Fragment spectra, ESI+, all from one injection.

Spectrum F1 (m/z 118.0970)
Top (over 70%): 76.0757 [C3H10NO+ (CH2N2 lost)]	118.0968 [precursor]. Mid (10 to 30%): 75.0441. Low (up to 10%): 100.0242	100.0390	100.0755	101.0230	101.0596	101.0708 [C4H9N2O+ (NH3 lost)].
Which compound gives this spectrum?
Ion C4H12N3O+, likely [M+H]+ of C4H11N3O; structure open. Class: Organonitrogen compounds. Estimated probability 0.94. RT = 0.3 min.
Structure candidates for C4H11N3O [M+H]+, most likely first: 2-(3-hydroxypropyl)guanidine, N=C(N)NCCCO 19% | 1-(2-hydroxyethyl)-1-methylguanidine, CN(CCO)C(=N)N 15% | none of these 66%

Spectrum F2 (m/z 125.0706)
Top (over 70%): 125.0707 [precursor]. High (30 to 70%): 110.0472 [C5H6N2O+•]. Low (up to 10%): 82.0524	82.0651 [C5H8N+ (HNCO lost)]	83.0603	84.0443 [C4H6NO+ (C2H3N lost)]	97.0395 [C4H5N2O+ (C2H4 lost)]	97.0759	102.0216	107.0603 [C6H7N2+ (H2O lost)].
Annotation?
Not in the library, but it fragments like 2-Ethyl-3-methylpyrazine, 9CI (CCc1nccnc1C) offset by +1.9793 = +O -CH2. Formula C6H8N2O, [M+H]+. The formula is firmer than the structure. RT = 0.4 min

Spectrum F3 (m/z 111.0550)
Top (over 70%): 111.0551 [precursor]. Mid (10 to 30%): 83.0603 [C4H7N2+ (CO lost)]	106.0038. Low (up to 10%): 79.0178	82.0526	88.0041	93.0449 [C5H5N2+ (H2O lost)]	94.0287 [C5H4NO+ (NH3 lost)]	97.0093	101.0250.
What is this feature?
Ion C5H7N2O+, likely [M+H]+ of C5H6N2O; structure open. Estimated probability 0.96. RT = 0.4 min.
Structure candidates for C5H6N2O [M+H]+, most likely first: Imidazole-4-acetaldehyde, O=CCc1c[nH]cn1 47% | none of these 53%

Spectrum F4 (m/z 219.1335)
Top (over 70%): 132.1016 [C6H14NO2+ (C3H5NO2 lost)]. High (30 to 70%): 86.0963 [C5H12N+]	173.1281 [C8H17N2O2+ (CH2O2 lost)]. Mid (10 to 30%): 201.1221 [C9H17N2O3+ (H2O lost)]	219.1332 [precursor]. Low (up to 10%): 87.0550 [C3H7N2O+]	120.0804	128.1067	172.9520.
Annotation?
[M+H]+ of Serylleucine (C9H18N2O4); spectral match. CC(C)CC(NC(=O)C(N)CO)C(=O)O Stereochemistry is not determined. RT = 0.6 min

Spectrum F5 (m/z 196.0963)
Top (over 70%): 168.1015 [C9H14NO2+ (CO lost)]	196.0960 [precursor]. Mid (10 to 30%): 150.0909 [C9H12NO+ (CH2O2 lost)]. Low (up to 10%): 95.0855	108.0805	122.0961 [C8H12N+ (C2H2O3 lost)]	123.0801 [C8H11O+ (C2H3NO2 lost)]	149.9609	178.0850	179.1173.
What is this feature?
Ion C10H14NO3+, likely [M+H]+ of C10H13NO3; structure open. Estimated probability 0.80. RT = 0.6 min

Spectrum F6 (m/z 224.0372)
Top (over 70%): 224.0373 [precursor]. High (30 to 70%): 120.0442 [C7H6NO+]	178.0318 [C9H8NOS+ (CH2O2 lost)]. Low (up to 10%): 113.9636	141.9585	155.9746	159.9690	177.9563	200.9720	207.0548.
What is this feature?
Tentative: Dihydroaeruginoic acid (C10H9NO3S, [M+H]+), Oc1ccccc1C1=NC(C(=O)O)CS1, or a close isomer. Compound class: Carboxylic acids and derivatives. RT = 3.1 min

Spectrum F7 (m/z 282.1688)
Top (over 70%): 163.0751 [C10H11O2+]	205.1219 [C13H17O2+ (C2H7NO2 lost)]. Mid (10 to 30%): 79.0541 [C6H7+]	97.0648 [C6H9O+]	151.0751 [C9H11O2+]. Low (up to 10%): 107.0847	133.0648 [C9H9O+]	183.1113	247.1309.
What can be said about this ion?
Ion formula C15H24NO4+; adduct and structure open. Estimated probability 0.99. RT = 3.5 min

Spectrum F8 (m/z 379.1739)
Top (over 70%): 249.1115 [C14H17O4+]	309.1321 [C16H21O6+ (C4H6O lost)]. High (30 to 70%): 221.1168 [C13H17O3+]. Mid (10 to 30%): 247.1324 [C15H19O3+]	379.1727 [precursor]. Low (up to 10%): 149.0957	151.1117	179.0699 [C10H11O3+]	291.1230 [C16H19O5+ (C4H8O2 lost)]	319.1528 [C18H23O5+ (C2H4O2 lost)].
Identity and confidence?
Ion C20H27O7+, likely [M+H]+ of C20H26O7; structure open. Estimated probability 0.87. RT = 4.7 min

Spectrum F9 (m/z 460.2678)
Top (over 70%): 133.0644 [C9H9O+]. Mid (10 to 30%): 113.0594 [C6H9O2+]	119.0852 [C9H11+]	281.1374 [C15H21O5+]. Low (up to 10%): 95.0489	107.0852	131.0700 [C6H11O3+]	135.0800	151.0748	263.1270 [C15H19O4+].
Annotation?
Best ion formula, uncertain: C26H38NO6+. Estimated probability 0.84. RT = 4.7 min

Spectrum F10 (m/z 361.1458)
Top (over 70%): 277.0520 [C14H13O4S+ (C6H12 lost)]	319.0989 [C17H19O4S+ (C3H6 lost)]. High (30 to 70%): 165.0907 [C10H13O2+]	166.0986 [C10H14O2+•]	197.0626 [C10H13O2S+]. Mid (10 to 30%): 163.0750 [C10H11O2+]	259.0421 [C14H11O3S+]	318.0911 [C17H18O4S+•]. Low (up to 10%): 151.0753 [C9H11O2+]	276.0440.
Which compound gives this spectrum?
Ion C20H25O4S+; neutral C20H24O4S, RDBE 9; structure open. RT = 4.8 min

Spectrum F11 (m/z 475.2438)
Top (over 70%): 475.2440 [precursor]. Mid (10 to 30%): 267.0989 [C15H16NaO3+]	310.1528 [C18H23NaO3+•]. Low (up to 10%): 295.1286 [C17H20NaO3+]	309.1428	389.1701 [C23H26NaO4+ (C5H10O lost)]	404.1956	414.1813	442.2074	457.2326 [C28H34NaO4+ (H2O lost)].
What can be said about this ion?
Ion formula C28H36NaO5+; adduct and structure open. Another ion of the same compound would help confirm this. Estimated probability 0.97. RT = 5.5 min

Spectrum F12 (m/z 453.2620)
Top (over 70%): 287.1629 [C18H23O3+]	435.2526 [C28H35O4+ (H2O lost)]. High (30 to 70%): 365.2098 [C24H29O3+ (C4H8O2 lost)]	393.2044 [C25H29O4+ (C3H8O lost)]. Mid (10 to 30%): 203.1067 [C13H15O2+]	245.1168 [C15H17O3+]	305.1532 [C21H21O2+]	323.1628 [C21H23O3+]	347.2006 [C24H27O2+]	417.2418 [C28H33O3+ (2 H2O lost)].
What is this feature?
Ion formula C28H37O5+; adduct and structure open. Estimated probability 0.99. RT = 5.5 min

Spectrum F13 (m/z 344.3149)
Top (over 70%): 106.0861 [C4H12NO2+]	116.0705 [C5H10NO2+]. High (30 to 70%): 88.0756 [C4H10NO+]. Mid (10 to 30%): 80.9479	81.0700 [C6H9+]	95.0849 [C7H11+]	228.9893	326.3055 [C20H40NO2+ (H2O lost)].
Identity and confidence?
Ion C20H42NO3+, likely [M+H]+ of C20H41NO3; structure open. Class: Fatty Acyls. Estimated probability 0.89. RT = 5.7 min.
Structure candidates for C20H41NO3 [M+H]+, most likely first: N,N-bis(2-hydroxyethyl)hexadecanamide, CCCCCCCCCCCCCCCC(=O)N(CCO)CCO 32% | none of these 68%

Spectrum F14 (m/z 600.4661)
Top (over 70%): 89.0596 [C4H9O2+]. High (30 to 70%): 133.0856 [C6H13O3+]. Mid (10 to 30%): 85.1011 [C6H13+]	177.1113 [C8H17O4+]. Low (up to 10%): 87.0438 [C4H7O2+]	97.1012	117.0907 [C6H13O2+]	169.1940	257.2466 [C16H33O2+]	301.2715.
Annotation?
Ion C30H66NO10+, likely [M+NH4]+ of C30H62O10; structure open. Class: Organooxygen compounds. Estimated probability 0.96. RT = 5.7 min.
Structure candidates for C30H62O10 [M+NH4]+, most likely first: CCCCCCCCCCOCC(C)OCC(C)OCCOCCOCCOCCOCCOCCOCCO 51% | Polidocanol, CCCCCCCCCCCCOCCOCCOCCOCCOCCOCCOCCOCCOCCO 3% | none of these 46%

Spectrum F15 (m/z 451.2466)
Top (over 70%): 363.1945 [C24H27O3+ (C4H8O2 lost)]	433.2361 [C28H33O4+ (H2O lost)]. High (30 to 70%): 321.1481 [C21H21O3+]	339.1583 [C21H23O4+]	387.2310 [C27H31O2+ (CH2O2 + H2O lost)]	391.1894 [C25H27O4+ (C3H8O lost)]	409.2000 [C25H29O5+ (C3H6 lost)]	415.2259 [C28H31O3+ (2 H2O lost)]. Mid (10 to 30%): 345.1843 [C24H25O2+]	359.2358 [C26H31O+ (C2H4O4 lost)].
Which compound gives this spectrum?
Ion formula C28H35O5+; adduct and structure open. Estimated probability 0.98. RT = 5.8 min

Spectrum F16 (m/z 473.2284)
Top (over 70%): 473.2285 [precursor]. Mid (10 to 30%): 89.0595	121.0646 [C8H9O+]	133.0859	315.1788	316.1826 [C23H24O+•]. Low (up to 10%): 85.1013 [C6H13+]	122.0676	165.0910 [C10H13O2+]	166.0947.
What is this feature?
Ion formula C28H34NaO5+; adduct and structure open. Another ion of the same compound would help confirm this. Estimated probability 0.97. RT = 5.9 min

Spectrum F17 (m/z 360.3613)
Top (over 70%): 119.0852 [C9H11+]. High (30 to 70%): 360.3616 [precursor]. Mid (10 to 30%): 240.2680 [C16H34N+]. Low (up to 10%): 91.0540	117.0695	163.0746	242.2836.
Best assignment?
Ion formula C25H46N+; adduct and structure open. Class: Benzene and substituted derivatives. Estimated probability 1.00. RT = 6.2 min

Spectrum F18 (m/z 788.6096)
Top (over 70%): 184.0728 [C5H15NO4P+]. Mid (10 to 30%): 86.0963 [C5H12N+]	89.0595. Low (up to 10%): 85.1010	87.0438	124.9995 [C2H6O4P+]	133.0856	177.1117	185.0763	788.6127 [precursor].
What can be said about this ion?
Level 3: PC 36:1 | C44H86NO8P | [M+H]+. RT = 6.9 min

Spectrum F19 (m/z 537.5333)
Top (over 70%): 282.2781 [C18H36NO+]. High (30 to 70%): 281.2941 [C18H37N2+]. Mid (10 to 30%): 299.3045 [C18H39N2O+]. Low (up to 10%): 254.2473	519.5211	537.5342 [precursor].
Best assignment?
Ion formula C34H69N2O2+; adduct and structure open. Class: Fatty Acyls. Estimated probability 1.00. RT = 9.4 min

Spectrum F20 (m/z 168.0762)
Top (over 70%): 150.0659 [C7H8N3O+ (H2O lost)]	168.0765 [precursor]. Low (up to 10%): 89.0596	109.0396	117.9594	126.0659	127.0500	151.0964.
What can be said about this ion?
Ion formula C7H10N3O2+; adduct and structure open. Estimated probability 1.00. RT = 9.7 min

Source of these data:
Organism or sample type: Homo sapiens
MS platform: Q Exactive
Preparation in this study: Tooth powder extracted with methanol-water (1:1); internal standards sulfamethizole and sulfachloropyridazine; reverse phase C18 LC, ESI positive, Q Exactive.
Material: tooth powder
Method: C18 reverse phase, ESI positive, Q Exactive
Extract: methanol-water (1:1)
Clinical group: no disease reported
Data set: phase2 1000 teeth
